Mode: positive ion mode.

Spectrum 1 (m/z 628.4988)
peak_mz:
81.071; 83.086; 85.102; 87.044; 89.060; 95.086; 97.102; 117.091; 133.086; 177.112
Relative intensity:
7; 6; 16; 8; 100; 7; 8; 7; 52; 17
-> C32H70NO10+; most likely C32H66O10 as [M+NH4]+. No structure assigned. Likely class: Organooxygen compounds. Confidence 0.91. Eluted at 11.3 min.
Candidates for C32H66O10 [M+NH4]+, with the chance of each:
- CCCCCCCCCCCCCCOCCOCCOCCOCCOCCOCCOCCOCCOCCO, p=0.50
- not listed, p=0.50
Annotated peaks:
- 81.071 = C6H9+
- 83.086 = C6H11+
- 85.102 = C6H13+
- 87.044 = C4H7O2+
- 89.060 = C4H9O2+
- 95.086 = C7H11+
- 97.102 = C7H13+
- 117.091 = C6H13O2+
- 177.112 = C8H17O4+

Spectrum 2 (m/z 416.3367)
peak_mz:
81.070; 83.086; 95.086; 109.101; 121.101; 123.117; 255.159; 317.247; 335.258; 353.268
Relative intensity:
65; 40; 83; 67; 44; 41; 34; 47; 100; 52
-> C23H46NO5+; most likely C23H42O5 as [M+NH4]+. No structure assigned. Confidence 0.94. Eluted at 11.2 min.
Annotated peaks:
- 81.070 = C6H9+
- 83.086 = C6H11+
- 95.086 = C7H11+
- 109.101 = C8H13+
- 123.117 = C9H15+
- 317.247 = C21H33O2+ loss of C2H13NO3
- 335.258 = C21H35O3+ loss of C2H11NO2

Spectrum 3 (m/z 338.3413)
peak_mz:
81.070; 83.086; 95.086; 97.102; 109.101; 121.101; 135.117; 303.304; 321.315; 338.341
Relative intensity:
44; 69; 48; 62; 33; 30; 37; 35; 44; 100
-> Composition C22H44NO+; not identified further. Likely class: Fatty Acyls. Confidence 1.00. Eluted at 11.5 min.
Annotated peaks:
- 81.070 = C6H9+
- 83.086 = C6H11+
- 95.086 = C7H11+
- 97.102 = C7H13+
- 109.101 = C8H13+
- 135.117 = C10H15+
- 338.341 = C22H44NO+ (precursor)

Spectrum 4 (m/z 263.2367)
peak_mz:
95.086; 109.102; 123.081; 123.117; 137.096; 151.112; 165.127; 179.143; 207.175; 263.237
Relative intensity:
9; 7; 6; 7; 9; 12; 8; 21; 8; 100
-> Composition C18H31O+; not identified further. Confidence 1.00. Eluted at 11.2 min.
Annotated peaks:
- 95.086 = C7H11+
- 109.102 = C8H13+
- 123.081 = C8H11O+
- 123.117 = C9H15+
- 137.096 = C9H13O+
- 151.112 = C10H15O+
- 165.127 = C11H17O+ loss of C7H14
- 179.143 = C12H19O+ loss of C6H12
- 207.175 = C14H23O+ loss of C4H8
- 263.237 = C18H31O+ (precursor)

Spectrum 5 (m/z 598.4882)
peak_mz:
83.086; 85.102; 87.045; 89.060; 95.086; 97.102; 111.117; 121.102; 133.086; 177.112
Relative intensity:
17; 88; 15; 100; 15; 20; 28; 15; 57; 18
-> C31H68NO9+; most likely C31H64O9 as [M+NH4]+. No structure assigned. Confidence 0.94. Eluted at 11.2 min.
Candidates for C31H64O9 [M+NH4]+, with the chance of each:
- CCCCCCCCCCCCCCCOCCOCCOCCOCCOCCOCCOCCOCCO, p=0.35
- not listed, p=0.65
Annotated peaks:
- 83.086 = C6H11+
- 85.102 = C6H13+
- 87.045 = C4H7O2+
- 95.086 = C7H11+
- 97.102 = C7H13+
- 111.117 = C8H15+

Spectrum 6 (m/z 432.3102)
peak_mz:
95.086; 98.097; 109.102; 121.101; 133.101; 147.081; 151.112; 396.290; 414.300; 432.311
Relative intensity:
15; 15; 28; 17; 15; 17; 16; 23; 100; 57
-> Composition C26H42NO4+; not identified further. Confidence 1.00. Eluted at 11.4 min.
Annotated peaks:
- 95.086 = C7H11+
- 98.097 = C6H12N+
- 109.102 = C8H13+
- 147.081 = C10H11O+
- 151.112 = C10H15O+
- 396.290 = C26H38NO2+ loss of 2 H2O
- 414.300 = C26H40NO3+ loss of H2O
- 432.311 = C26H42NO4+ (precursor)

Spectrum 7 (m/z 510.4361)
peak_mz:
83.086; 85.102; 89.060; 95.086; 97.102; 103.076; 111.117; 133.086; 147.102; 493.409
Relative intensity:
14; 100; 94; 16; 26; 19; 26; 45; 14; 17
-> C27H60NO7+; most likely C27H56O7 as [M+NH4]+. No structure assigned. Likely class: Organooxygen compounds. Confidence 0.97. Eluted at 11.2 min.
Annotated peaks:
- 83.086 = C6H11+
- 85.102 = C6H13+
- 95.086 = C7H11+
- 97.102 = C7H13+
- 103.076 = C5H11O2+
- 111.117 = C8H15+
- 147.102 = C7H15O3+

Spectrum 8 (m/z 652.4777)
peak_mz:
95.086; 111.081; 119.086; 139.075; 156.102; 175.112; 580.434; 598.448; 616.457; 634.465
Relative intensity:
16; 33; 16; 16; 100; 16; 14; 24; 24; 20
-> Composition C37H66NO8+; not identified further. Confidence 0.97. Eluted at 11.5 min.
Annotated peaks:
- 95.086 = C7H11+
- 111.081 = C7H11O+
- 119.086 = C9H11+
- 139.075 = C8H11O2+
- 156.102 = C8H14NO2+
- 175.112 = C12H15O+
- 580.434 = C34H60O7+•
- 598.448 = C37H60NO5+ loss of 3 H2O
- 616.457 = C37H62NO6+ loss of 2 H2O

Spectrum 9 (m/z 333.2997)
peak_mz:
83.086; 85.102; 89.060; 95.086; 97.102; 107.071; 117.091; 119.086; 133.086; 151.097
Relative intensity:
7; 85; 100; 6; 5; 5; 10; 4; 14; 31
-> Composition C19H41O4+; not identified further. Likely class: Organooxygen compounds. Confidence 0.99. Eluted at 11.1 min.
Annotated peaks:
- 83.086 = C6H11+
- 85.102 = C6H13+
- 95.086 = C7H11+
- 97.102 = C7H13+
- 107.071 = C4H11O3+
- 117.091 = C6H13O2+
- 119.086 = C9H11+
- 151.097 = C6H15O4+

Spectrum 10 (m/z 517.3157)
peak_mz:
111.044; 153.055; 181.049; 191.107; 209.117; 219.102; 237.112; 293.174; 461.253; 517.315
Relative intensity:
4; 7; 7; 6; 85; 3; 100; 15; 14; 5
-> Composition C30H45O7+; not identified further. Confidence 0.99. Eluted at 11.0 min.
Annotated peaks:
- 153.055 = C8H9O3+
- 181.049 = C9H9O4+
- 191.107 = C12H15O2+
- 209.117 = C12H17O3+
- 237.112 = C13H17O4+
- 461.253 = C26H37O7+ loss of C4H8
- 517.315 = C30H45O7+ (precursor)

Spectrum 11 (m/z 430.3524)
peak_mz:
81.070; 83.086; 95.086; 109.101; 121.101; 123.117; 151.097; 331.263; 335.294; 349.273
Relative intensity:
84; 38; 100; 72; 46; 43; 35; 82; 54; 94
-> C24H48NO5+; most likely C24H44O5 as [M+NH4]+. No structure assigned. Confidence 0.97. Eluted at 11.2 min.
Annotated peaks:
- 81.070 = C6H9+
- 83.086 = C6H11+
- 95.086 = C7H11+
- 109.101 = C8H13+
- 123.117 = C9H15+
- 151.097 = C6H15O4+

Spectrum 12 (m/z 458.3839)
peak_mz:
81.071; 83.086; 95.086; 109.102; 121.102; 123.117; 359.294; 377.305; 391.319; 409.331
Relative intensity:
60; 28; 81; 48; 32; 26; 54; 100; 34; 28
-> C26H52NO5+; most likely C26H48O5 as [M+NH4]+. No structure assigned. Confidence 0.97. Eluted at 11.5 min.
Annotated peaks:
- 81.071 = C6H9+
- 83.086 = C6H11+
- 95.086 = C7H11+
- 109.102 = C8H13+
- 123.117 = C9H15+
- 359.294 = C24H39O2+ loss of C2H13NO3
- 377.305 = C24H41O3+ loss of C2H11NO2
- 409.331 = C25H45O4+ loss of CH7NO

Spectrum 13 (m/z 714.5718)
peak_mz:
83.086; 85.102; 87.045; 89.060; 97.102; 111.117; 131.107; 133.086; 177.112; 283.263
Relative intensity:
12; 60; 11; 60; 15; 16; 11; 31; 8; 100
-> C37H80NO11+; most likely C37H76O11 as [M+NH4]+. No structure assigned. Likely class: Organooxygen compounds. Confidence 0.94. Eluted at 11.3 min.
Annotated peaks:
- 83.086 = C6H11+
- 85.102 = C6H13+
- 87.045 = C4H7O2+
- 97.102 = C7H13+
- 111.117 = C8H15+
- 131.107 = C7H15O2+
- 283.263 = C18H35O2+

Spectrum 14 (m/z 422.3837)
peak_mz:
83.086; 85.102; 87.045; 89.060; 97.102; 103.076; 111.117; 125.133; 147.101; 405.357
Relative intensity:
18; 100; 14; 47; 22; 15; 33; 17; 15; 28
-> C23H52NO5+; most likely C23H48O5 as [M+NH4]+. No structure assigned. Likely class: Organooxygen compounds. Confidence 0.95. Eluted at 11.2 min.
Candidates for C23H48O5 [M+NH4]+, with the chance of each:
- CCCCCCCCCCCCCOCC(C)OCC(C)OCCOCCO, p=0.19
- not listed, p=0.81
Annotated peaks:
- 83.086 = C6H11+
- 85.102 = C6H13+
- 87.045 = C4H7O2+
- 97.102 = C7H13+
- 103.076 = C5H11O2+
- 111.117 = C8H15+
- 125.133 = C9H17+
- 147.101 = C7H15O3+
- 405.357 = C23H49O5+ loss of NH3

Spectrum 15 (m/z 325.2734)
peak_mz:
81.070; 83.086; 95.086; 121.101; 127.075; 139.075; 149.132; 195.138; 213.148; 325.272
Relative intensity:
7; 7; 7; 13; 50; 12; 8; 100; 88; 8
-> Composition C20H37O3+; not identified further. Confidence 0.97. Eluted at 11.2 min.
Annotated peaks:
- 81.070 = C6H9+
- 83.086 = C6H11+
- 95.086 = C7H11+
- 127.075 = C7H11O2+
- 139.075 = C8H11O2+
- 149.132 = C11H17+
- 195.138 = C12H19O2+
- 213.148 = C12H21O3+
- 325.272 = C20H37O3+ (precursor)

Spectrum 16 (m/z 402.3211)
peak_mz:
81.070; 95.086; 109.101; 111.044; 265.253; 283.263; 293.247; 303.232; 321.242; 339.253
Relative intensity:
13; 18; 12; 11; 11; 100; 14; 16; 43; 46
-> C22H44NO5+; most likely C22H40O5 as [M+NH4]+. No structure assigned. Confidence 0.94. Eluted at 11.1 min.
Annotated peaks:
- 81.070 = C6H9+
- 95.086 = C7H11+
- 109.101 = C8H13+
- 111.044 = C6H7O2+
- 265.253 = C18H33O+
- 283.263 = C18H35O2+
- 303.232 = C20H31O2+ loss of C2H13NO3
- 321.242 = C20H33O3+ loss of C2H11NO2
- 339.253 = C20H35O4+ loss of C2H9NO

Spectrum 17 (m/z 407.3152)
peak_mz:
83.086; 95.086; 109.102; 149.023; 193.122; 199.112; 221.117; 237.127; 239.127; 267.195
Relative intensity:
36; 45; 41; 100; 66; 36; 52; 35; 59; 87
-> Composition C25H43O4+; not identified further. Confidence 0.91. Eluted at 11.1 min.
Annotated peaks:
- 83.086 = C6H11+
- 95.086 = C7H11+
- 109.102 = C8H13+
- 149.023 = C8H5O3+
- 193.122 = C12H17O2+
- 199.112 = C14H15O+
- 221.117 = C13H17O3+
- 267.195 = C16H27O3+

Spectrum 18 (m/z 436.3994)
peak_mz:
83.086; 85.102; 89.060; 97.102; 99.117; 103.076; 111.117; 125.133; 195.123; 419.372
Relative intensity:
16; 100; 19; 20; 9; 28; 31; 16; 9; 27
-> C24H54NO5+; most likely C24H50O5 as [M+NH4]+. No structure assigned. Likely class: Organooxygen compounds. Confidence 0.97. Eluted at 11.5 min.
Annotated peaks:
- 83.086 = C6H11+
- 85.102 = C6H13+
- 97.102 = C7H13+
- 99.117 = C7H15+
- 103.076 = C5H11O2+
- 111.117 = C8H15+
- 125.133 = C9H17+
- 195.123 = C8H19O5+

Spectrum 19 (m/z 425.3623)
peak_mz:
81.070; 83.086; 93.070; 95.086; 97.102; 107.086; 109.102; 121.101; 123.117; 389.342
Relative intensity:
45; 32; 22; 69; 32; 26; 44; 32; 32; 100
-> Composition C26H49O4+; not identified further. Confidence 0.98. Eluted at 11.4 min.
Annotated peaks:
- 81.070 = C6H9+
- 83.086 = C6H11+
- 93.070 = C7H9+
- 95.086 = C7H11+
- 97.102 = C7H13+
- 107.086 = C8H11+
- 109.102 = C8H13+
- 123.117 = C9H15+
- 389.342 = C26H45O2+ loss of 2 H2O

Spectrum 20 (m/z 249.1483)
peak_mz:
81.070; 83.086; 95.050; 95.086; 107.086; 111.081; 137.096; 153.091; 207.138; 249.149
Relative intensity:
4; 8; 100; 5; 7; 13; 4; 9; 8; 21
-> Composition C15H21O3+; not identified further. Confidence 1.00. Eluted at 11.2 min.
Annotated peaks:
- 83.086 = C6H11+
- 95.050 = C6H7O+
- 95.086 = C7H11+
- 107.086 = C8H11+
- 111.081 = C7H11O+
- 137.096 = C9H13O+
- 153.091 = C9H13O2+ loss of C6H8O
- 207.138 = C13H19O2+ loss of C2H2O
- 249.149 = C15H21O3+ (precursor)

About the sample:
Source given for the study: environmental samples
MS platform: Q Exactive
Dose: 1 ng
Storage ph: 2
Time: 20 h
Setting: coastal seawater pier
Treatment: xenobiotic mix spike
Material: seawater extracted on PPL resin
Data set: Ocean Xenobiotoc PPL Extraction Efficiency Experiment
